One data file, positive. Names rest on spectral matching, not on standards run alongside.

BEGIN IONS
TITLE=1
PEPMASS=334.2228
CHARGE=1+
255.1593 147 C14H23O4+ loss of C2H9NO2
197.1173 219
137.0960 196 C9H13O+
127.0755 489 C7H11O2+
123.0806 585 C8H11O+
121.1011 126 C9H13+
115.0758 115 C6H11O2+
113.0598 999 C6H9O2+
111.0804 265 C7H11O+
109.1011 100 C8H13+
109.0650 129 C7H9O+
107.0857 128 C8H11+
101.0600 262 C5H9O2+
99.0806 503 C6H11O+
99.0439 201 C5H7O2+
97.0649 458 C6H9O+
95.0855 237 C7H11+
81.0701 148 C6H9+
END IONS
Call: Likely formula C16H28O6 ([M+NH4]+, ion C16H32NO6+). (p = 0.98). Observed at 6.6 min.

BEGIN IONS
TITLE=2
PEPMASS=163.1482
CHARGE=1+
163.1483 999 C12H19+ precursor
145.1009 12
135.1169 140 C10H15+ loss of C2H4
135.0818 11
121.1013 383 C9H13+ loss of C3H6
109.1015 12
107.0856 521 C8H11+ loss of C4H8
105.0700 25 C8H9+ loss of C4H10
97.1013 13
95.0856 243 C7H11+ loss of C5H8
93.0700 344 C7H9+ loss of C5H10
91.0544 28 C7H7+ loss of C5H12
89.0599 15
83.0857 58 C6H11+ loss of C6H8
81.0702 255 C6H9+ loss of C6H10
79.0545 142 C6H7+ loss of C6H12
END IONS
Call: The ion is C12H19+. May be an in-source fragment. (p = 1.00). Observed at 6.6 min.

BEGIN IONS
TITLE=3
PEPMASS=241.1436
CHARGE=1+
241.1437 435 C13H21O4+ precursor
223.1333 351 C13H19O3+ loss of H2O
205.1226 999 C13H17O2+ loss of 2 H2O
195.1382 228 C12H19O2+ loss of CH2O2
187.1119 485 C13H15O+ loss of 3 H2O
183.1013 223 C10H15O3+ loss of C3H6O
177.1279 208 C12H17O+ loss of CH2O2 + H2O
169.1013 278 C13H13+ loss of H8O4
169.0860 187 C9H13O3+ loss of C4H8O
159.1171 310 C12H15+ loss of CH6O4
149.0963 164 C10H13O+ loss of C3H8O3
137.0962 415 C9H13O+
135.1168 126 C10H15+
123.0806 362 C8H11O+
121.1014 347 C9H13+
121.0650 213 C8H9O+
109.1011 135 C8H13+
109.0649 167 C7H9O+
END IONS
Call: Likely formula C13H20O4 ([M+H]+, ion C13H21O4+). (p = 0.77). Observed at 6.6 min.

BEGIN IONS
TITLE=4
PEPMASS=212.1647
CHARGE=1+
212.1644 222 C12H22NO2+ precursor
195.1382 294 C12H19O2+ loss of NH3
177.1277 479 C12H17O+ loss of H2O + NH3
159.1171 995 C12H15+ loss of 2 H2O + NH3
149.1327 999 C11H17+ loss of CH5NO2
135.1170 554 C10H15+ loss of C2H7NO2
133.1013 340 C10H13+ loss of C2H9NO2
131.0857 261 C10H11+ loss of C2H11NO2
121.1014 180 C9H13+ loss of C3H9NO2
117.0700 247 C9H9+ loss of C3H13NO2
111.0807 154 C7H11O+
107.0856 313 C8H11+
97.0650 212 C6H9O+
95.0857 297 C7H11+
93.0700 818 C7H9+
91.0543 169 C7H7+
81.0702 884 C6H9+
79.0545 246 C6H7+
END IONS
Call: The ion is C12H22NO2+. (p = 1.00). Observed at 6.7 min.

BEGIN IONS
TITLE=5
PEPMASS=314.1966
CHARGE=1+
279.1596 27
269.1387 999 C14H21O5+ loss of C2H7N
251.1649 23
202.1804 34
197.0808 21
185.0811 254 C9H13O4+
167.0705 91 C9H11O3+
143.0705 28
139.0754 42 C8H11O2+
127.0755 157 C7H11O2+
127.0393 43 C6H7O3+
125.0600 80 C7H9O2+
123.0807 42 C8H11O+
109.0650 23
97.0650 63 C6H9O+
83.0494 24
END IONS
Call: Best ion formula, uncertain: C16H28NO5+. (p = 0.77). Observed at 6.7 min.

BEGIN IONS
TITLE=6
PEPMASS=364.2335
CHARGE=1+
213.1678 70
159.1172 84 C12H15+
157.0860 89 C8H13O3+
141.0910 56 C8H13O2+
137.0964 140 C9H13O+
123.0807 354 C8H11O+
119.0855 58 C9H11+
115.0756 68 C6H11O2+
113.0598 999 C6H9O2+
111.0806 124 C7H11O+
109.1012 86 C8H13+
107.0859 59 C8H11+
101.0599 371 C5H9O2+
99.0804 63 C6H11O+
99.0442 736 C5H7O2+
97.0650 467 C6H9O+
95.0858 166 C7H11+
95.0491 55 C6H7O+
END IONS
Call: Likely formula C17H30O7 ([M+NH4]+, ion C17H34NO7+). (p = 0.93). Observed at 6.7 min.

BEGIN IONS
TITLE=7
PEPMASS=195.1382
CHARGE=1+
195.1372 440 C12H19O2+ precursor
177.1274 374 C12H17O+ loss of H2O
159.1169 130 C12H15+ loss of 2 H2O
153.0910 396 C9H13O2+ loss of C3H6
152.0836 105 C9H12O2+•
149.1326 226 C11H17+ loss of CH2O2
137.0963 999 C9H13O+ loss of C3H6O
135.1168 212 C10H15+ loss of C2H4O2
135.0808 88 C9H11O+ loss of C3H8O
121.1012 633 C9H13+ loss of C3H6O2
119.0856 259 C9H11+ loss of C3H8O2
111.0805 240 C7H11O+ loss of C5H8O
109.1015 117 C8H13+ loss of C4H6O2
107.0857 168 C8H11+ loss of C4H8O2
95.0855 83 C7H11+
93.0703 132 C7H9+
89.0598 241
85.0649 81 C5H9O+
END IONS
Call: The ion is C12H19O2+. (p = 1.00). Observed at 6.7 min.

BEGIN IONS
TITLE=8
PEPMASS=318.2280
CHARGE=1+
256.1912 292 C14H26NO3+ loss of C2H6O2
251.1642 159 C15H23O3+ loss of CH9NO2
212.1647 999 C12H22NO2+
199.1885 133
166.1593 233 C11H20N+
157.0856 120 C8H13O3+
149.1322 163 C11H17+
137.0959 208 C9H13O+
123.0808 381 C8H11O+
121.1015 119 C9H13+
115.0755 239 C6H11O2+
113.0598 243 C6H9O2+
109.1014 144 C8H13+
109.0649 132 C7H9O+
99.0442 484 C5H7O2+
97.0650 303 C6H9O+
95.0857 207 C7H11+
81.0700 148 C6H9+
END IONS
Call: Best ion formula, uncertain: C16H32NO5+. (p = 0.81). Observed at 6.7 min.

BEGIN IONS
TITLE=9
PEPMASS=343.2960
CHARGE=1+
343.2960 999 C19H39N2O3+ precursor
269.1360 31
217.0811 28
213.1975 17
202.1441 15
197.0791 52
160.1336 23
143.1067 18
142.1592 341 C9H20N+
142.1228 614 C8H16NO+
139.0361 16
137.0577 21
125.0963 27 C8H13O+
123.0416 15
113.0599 13
99.0439 13
97.0651 16
80.9482 16
END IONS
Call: The ion is C19H39N2O3+. (p = 1.00). Observed at 6.7 min.

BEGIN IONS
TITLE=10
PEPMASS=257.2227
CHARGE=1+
257.2227 99 C14H29N2O2+ precursor
240.1961 999 C14H26NO2+ loss of NH3
222.1855 90 C14H24NO+ loss of H2O + NH3
212.2011 280 C13H26NO+ loss of CH3NO
195.1744 28
194.1906 178 C13H24N+ loss of CH5NO2
177.1641 64 C13H21+ loss of CH8N2O2
152.1435 22
138.1279 34
135.1174 23
128.1072 48 C7H14NO+
121.1012 55 C9H13+
109.1014 28
107.0857 30
97.1013 26
95.0856 71 C7H11+
83.0857 25
81.0701 35
END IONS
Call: Likely formula C14H28N2O2 ([M+H]+, ion C14H29N2O2+). (p = 0.80). Observed at 6.7 min.
Possible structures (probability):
44% tetradecanediamide, NC(=O)CCCCCCCCCCCCC(N)=O as [M+H]+
7% 13-cyanotridecanoic acid, N#CCCCCCCCCCCCCC(=O)O as [M+NH4]+
49% other

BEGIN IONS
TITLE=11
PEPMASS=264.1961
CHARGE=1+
264.1960 382 C16H26NO2+ precursor
219.1745 44 C15H23O+ loss of CH3NO
177.1275 999 C12H17O+ loss of C4H9NO
137.0962 22
88.0758 204 C4H10NO+
END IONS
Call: The ion is C16H26NO2+. (p = 1.00). Observed at 6.8 min.

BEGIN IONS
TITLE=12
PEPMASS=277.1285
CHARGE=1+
203.0916 36 C9H15O5+ loss of C3H6O2
171.1381 25
157.0498 999 C7H9O4+
157.0150 24
139.0027 31
133.0496 155 C5H9O4+
129.0183 110 C5H5O4+
115.0391 38 C5H7O3+
105.0183 68 C3H5O4+
END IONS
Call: C12H20O7, seen as [M+H]+. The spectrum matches Triethyl citrate, CCOC(=O)CC(O)(CC(=O)OCC)C(=O)OCC (MSI level 2). Observed at 6.8 min.

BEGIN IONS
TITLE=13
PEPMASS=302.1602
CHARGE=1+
285.1336 107 C14H21O6+ loss of NH3
267.1243 171
249.1130 74 C14H17O4+ loss of 2 H2O + NH3
243.1597 89 C13H23O4+ loss of CHNO2
235.0964 55 C13H15O4+ loss of CH9NO2
225.1125 89 C12H17O4+ loss of C2H7NO2
221.1174 103 C13H17O3+ loss of CH7NO3
209.1176 81 C12H17O3+ loss of C2H7NO3
205.1225 153 C13H17O2+ loss of CH7NO4
197.1903 56
191.1070 59 C12H15O2+
189.0915 76 C12H13O2+
169.0862 103 C9H13O3+
165.0912 105 C10H13O2+
123.0805 61 C8H11O+
109.0649 74 C7H9O+
99.0442 151 C5H7O2+
85.0286 999 C4H5O2+
END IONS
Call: Likely formula C14H20O6 ([M+NH4]+, ion C14H24NO6+). (p = 0.99). Observed at 6.8 min.

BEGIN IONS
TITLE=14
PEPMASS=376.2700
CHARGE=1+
181.1227 194 C11H17O2+
159.1168 131 C12H15+
157.0859 244 C8H13O3+
141.0911 448 C8H13O2+
137.0963 313 C9H13O+
135.1171 135 C10H15+
123.0806 999 C8H11O+
121.1012 195 C9H13+
119.0856 134 C9H11+
115.0753 166 C6H11O2+
109.1014 160 C8H13+
109.0648 131 C7H9O+
107.0857 105 C8H11+
101.0598 436 C5H9O2+
99.0806 125 C6H11O+
99.0441 600 C5H7O2+
97.0649 794 C6H9O+
95.0856 338 C7H11+
END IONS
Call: Likely formula C19H34O6 ([M+NH4]+, ion C19H38NO6+). (p = 0.97). Observed at 6.8 min.

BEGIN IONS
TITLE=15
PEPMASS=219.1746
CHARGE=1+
219.1747 999 C15H23O+ precursor
203.1434 169 C14H19O+ loss of CH4
201.1279 35
201.0913 36
191.1079 18
177.1277 22 C12H17O+ loss of C3H6
177.0914 58
163.0751 18
161.0961 23 C11H13O+ loss of C4H10
159.1171 62 C12H15+ loss of C3H8O
159.0806 41
135.0807 16 C9H11O+ loss of C6H12
133.1015 21 C10H13+ loss of C5H10O
123.0803 22 C8H11O+ loss of C7H12
119.0853 17 C9H11+
105.0698 29 C8H9+
91.8920 15
82.9451 118
END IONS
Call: The ion is C15H23O+. (p = 0.98). Observed at 6.9 min.

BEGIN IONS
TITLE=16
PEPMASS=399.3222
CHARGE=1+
399.3222 535 C22H43N2O4+ precursor
339.3009 84 C20H39N2O2+ loss of C2H4O2
226.2176 23
214.1804 999 C12H24NO2+
116.0707 628 C5H10NO2+
102.0553 31
END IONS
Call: Best ion formula, uncertain: C22H43N2O4+. (p = 0.64). Observed at 6.9 min.

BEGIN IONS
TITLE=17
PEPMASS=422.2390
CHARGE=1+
387.2016 60 C19H31O8+ loss of H2O + NH3
259.1544 204 C13H23O5+
201.1119 26
187.0967 999 C9H15O4+
169.0854 51 C9H13O3+
147.0655 63 C6H11O4+
129.0547 132 C6H9O3+
123.0805 41 C8H11O+
113.0599 26
111.0442 223 C6H7O2+
101.0599 126 C5H9O2+
99.0439 46 C5H7O2+
97.0649 51 C6H9O+
95.0855 23
83.0492 46 C5H7O+
END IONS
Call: Likely formula C19H32O9 ([M+NH4]+, ion C19H36NO9+). (p = 0.95). Observed at 6.9 min.

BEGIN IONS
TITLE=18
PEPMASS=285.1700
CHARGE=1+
285.1703 54 C15H25O5+ precursor
179.1069 282 C11H15O2+
169.0860 57 C9H13O3+
163.1124 21
161.0961 45
153.0915 42 C9H13O2+
135.0805 999 C9H11O+
133.0860 117 C6H13O3+
133.0646 38
123.0805 73 C8H11O+
117.0700 42 C9H9+
113.0596 22
109.0648 73 C7H9O+
107.0857 171 C8H11+
105.0698 30
91.0542 59 C7H7+
89.0598 364 C4H9O2+
80.9481 43
END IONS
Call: The ion is C15H25O5+. (p = 1.00). Observed at 6.9 min.

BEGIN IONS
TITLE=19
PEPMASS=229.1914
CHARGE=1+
229.1913 109 C12H25N2O2+ precursor
212.1646 142 C12H22NO2+ loss of NH3
201.1963 999 C11H25N2O+ loss of CO
184.1698 360 C11H22NO+ loss of CH3NO
183.1858 28
172.1697 89 C10H22NO+ loss of C2H3NO
170.1541 80 C10H20NO+ loss of C2H5NO
130.1592 406 C8H20N+ loss of C4H5NO2
100.0394 64 C4H6NO2+
END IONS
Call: Likely formula C12H24N2O2 ([M+H]+, ion C12H25N2O2+). (p = 0.77). Observed at 7.0 min.

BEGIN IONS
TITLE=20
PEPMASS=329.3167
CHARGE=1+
329.3165 999 C19H41N2O2+ precursor
311.3061 30 C19H39N2O+ loss of H2O
201.1961 8
188.1649 16 C10H22NO2+
184.1691 7
172.1696 153 C10H22NO+
170.1541 214 C10H20NO+
158.1541 298 C9H20NO+
146.1539 9
142.1591 133 C9H20N+
140.1434 84 C9H18N+
130.1593 7
128.1434 72 C8H18N+
127.1118 92 C8H15O+
111.1170 12
109.1013 94 C8H13+
83.0858 10
END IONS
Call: The ion is C19H41N2O2+. (p = 0.99). Observed at 7.0 min.

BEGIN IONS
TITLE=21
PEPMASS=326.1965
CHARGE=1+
309.1700 999 C17H25O5+ loss of NH3
291.1593 481 C17H23O4+ loss of H2O + NH3
273.1487 147 C17H21O3+ loss of 2 H2O + NH3
263.1645 135 C16H23O3+ loss of CH5NO2
245.1539 593 C16H21O2+ loss of CH7NO3
235.0968 952
221.1172 84 C13H17O3+
219.1384 128 C14H19O2+
217.1588 122 C15H21O+
217.0864 73
207.1018 415 C12H15O3+
203.1432 431 C14H19O+
203.1073 94
191.1069 75 C12H15O2+
189.0911 284
179.1069 86 C11H15O2+
165.0912 141 C10H13O2+
161.0961 88 C11H13O+
END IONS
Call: Likely formula C17H24O5 ([M+NH4]+, ion C17H28NO5+). (p = 0.99). Observed at 7.0 min.

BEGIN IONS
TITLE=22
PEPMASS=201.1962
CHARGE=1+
201.1963 999 C11H25N2O+ precursor
184.1698 573 C11H22NO+ loss of NH3
184.0963 18
183.1850 22
172.1698 155 C10H22NO+ loss of CH3N
151.1481 25
131.9744 68
130.1592 505 C8H20N+ loss of C3H5NO
128.1435 620 C8H18N+ loss of C3H7NO
123.0801 34
122.0729 29
119.0849 24
100.1119 24
95.0856 44 C7H11+
86.0965 55 C5H12N+
83.0859 20
81.0702 37 C6H9+
80.9482 37
END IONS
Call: The ion is C11H25N2O+. Class: Carboxylic acids and derivatives. (p = 1.00). Observed at 7.0 min.

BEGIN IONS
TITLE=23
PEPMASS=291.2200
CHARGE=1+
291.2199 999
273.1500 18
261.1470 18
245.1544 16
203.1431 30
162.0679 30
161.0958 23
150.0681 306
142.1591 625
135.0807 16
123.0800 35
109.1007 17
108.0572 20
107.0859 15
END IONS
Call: No confident match or formula. Observed at 7.0 min.

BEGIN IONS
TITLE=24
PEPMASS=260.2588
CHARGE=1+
260.2587 999 C15H34NO2+ precursor
242.2480 552 C15H32NO+ loss of H2O
225.1124 63
165.0912 167
137.0961 11
111.1170 49 C8H15+
109.1010 14
97.1013 120 C7H13+
85.1013 13
83.0857 110 C6H11+
END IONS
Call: The ion is C15H34NO2+. (p = 1.00). Observed at 7.0 min.

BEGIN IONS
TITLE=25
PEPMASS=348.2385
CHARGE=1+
330.1850 32
303.0998 29
300.2903 60
266.1719 63
226.0237 26
211.0963 23
155.1068 203 C9H15O2+
137.0960 116 C9H13O+
131.0705 36
123.0803 76 C8H11O+
115.0754 42 C6H11O2+
111.0804 30
109.1012 61 C8H13+
101.0600 47 C5H9O2+
99.0442 999 C5H7O2+
97.0649 132 C6H9O+
95.0855 67 C7H11+
83.0857 21
END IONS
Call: Likely formula C17H30O6 ([M+NH4]+, ion C17H34NO6+). (p = 0.95). Observed at 7.0 min.

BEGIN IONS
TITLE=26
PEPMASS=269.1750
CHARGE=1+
251.1645 351 C15H23O3+ loss of H2O
237.1488 236 C14H21O3+ loss of CH4O
233.1540 457 C15H21O2+ loss of 2 H2O
219.1380 233 C14H19O2+ loss of CH6O2
191.1431 283 C13H19O+ loss of C2H6O3
185.0807 243 C9H13O4+ loss of C6H12
175.1116 234 C12H15O+ loss of C3H10O3
173.1326 234 C13H17+ loss of C2H8O4
147.1176 181 C11H15+
137.0961 388 C9H13O+
123.0805 927 C8H11O+
121.1014 204 C9H13+
113.0600 301 C6H9O2+
111.0806 221 C7H11O+
109.1014 309 C8H13+
107.0859 209 C8H11+
99.0442 999 C5H7O2+
81.0702 182 C6H9+
END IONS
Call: The ion is C15H25O4+. (p = 1.00). Observed at 7.0 min.

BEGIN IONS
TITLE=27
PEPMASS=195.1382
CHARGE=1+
195.1383 421 C12H19O2+ precursor
177.1275 544 C12H17O+ loss of H2O
177.0912 370
159.1171 386 C12H15+ loss of 2 H2O
149.1324 183 C11H17+ loss of CH2O2
137.0963 333 C9H13O+ loss of C3H6O
135.1168 431 C10H15+ loss of C2H4O2
133.1013 231 C10H13+ loss of C2H6O2
131.0858 145 C10H11+ loss of C2H8O2
119.0857 999 C9H11+ loss of C3H8O2
111.0806 305 C7H11O+ loss of C5H8O
107.0857 160 C8H11+ loss of C4H8O2
97.0650 254 C6H9O+ loss of C6H10O
95.0492 223 C6H7O+
93.0700 281 C7H9+
91.0544 228 C7H7+
89.0599 225
81.0703 132 C6H9+
END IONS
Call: The ion is C12H19O2+. (p = 1.00). Observed at 7.1 min.

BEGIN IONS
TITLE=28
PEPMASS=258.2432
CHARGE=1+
258.2436 999 C15H32NO2+ precursor
241.1444 45
240.2325 472 C15H30NO+ loss of H2O
240.1671 29
223.1340 60
223.0977 27
208.1419 42
197.1904 27 C13H25O+ loss of C2H7NO
177.1280 34
160.0839 125
145.0606 30
142.0738 26
132.0895 75
111.0813 26 C7H11O+
109.1011 26 C8H13+
95.0856 59 C7H11+
81.0702 52 C6H9+
80.9481 34
END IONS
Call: The ion is C15H32NO2+. (p = 0.95). Observed at 7.1 min.
Possible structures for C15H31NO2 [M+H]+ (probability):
17% tradecamide, CN(C)C(=O)CCCCCCCCCCCCO
83% other

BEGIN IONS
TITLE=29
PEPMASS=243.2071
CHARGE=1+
243.2072 379 C13H27N2O2+ precursor
207.1376 38
201.1964 265 C11H25N2O+ loss of C2H2O
189.1276 45
184.1698 385 C11H22NO+ loss of C2H5NO
179.1426 74 C12H19O+ loss of CH8N2O
161.1328 51 C12H17+ loss of CH10N2O2
149.1328 48 C11H17+ loss of C2H10N2O2
130.1592 999 C8H20N+
123.1168 54 C9H15+
123.0805 30
121.1012 44 C9H13+
114.0551 952 C5H8NO2+
113.0712 44 C5H9N2O+
113.0596 34
109.1013 40
97.0648 33
95.0857 35
END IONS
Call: Likely formula C13H26N2O2 ([M+H]+, ion C13H27N2O2+). Class: Carboxylic acids and derivatives. (p = 1.00). Observed at 7.1 min.
Possible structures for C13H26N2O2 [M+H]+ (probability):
10% CCCCCCCCNC(=O)CCNC(C)=O (in silico)
90% other

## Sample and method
Source given for the study: Ocean Environmental Samples
Acquired on: Q Exactive
Method: Q Exactive LC-MS
Data set: 220420 PlumesBlooms EnvMetabOrbi
Keywords: Ocean
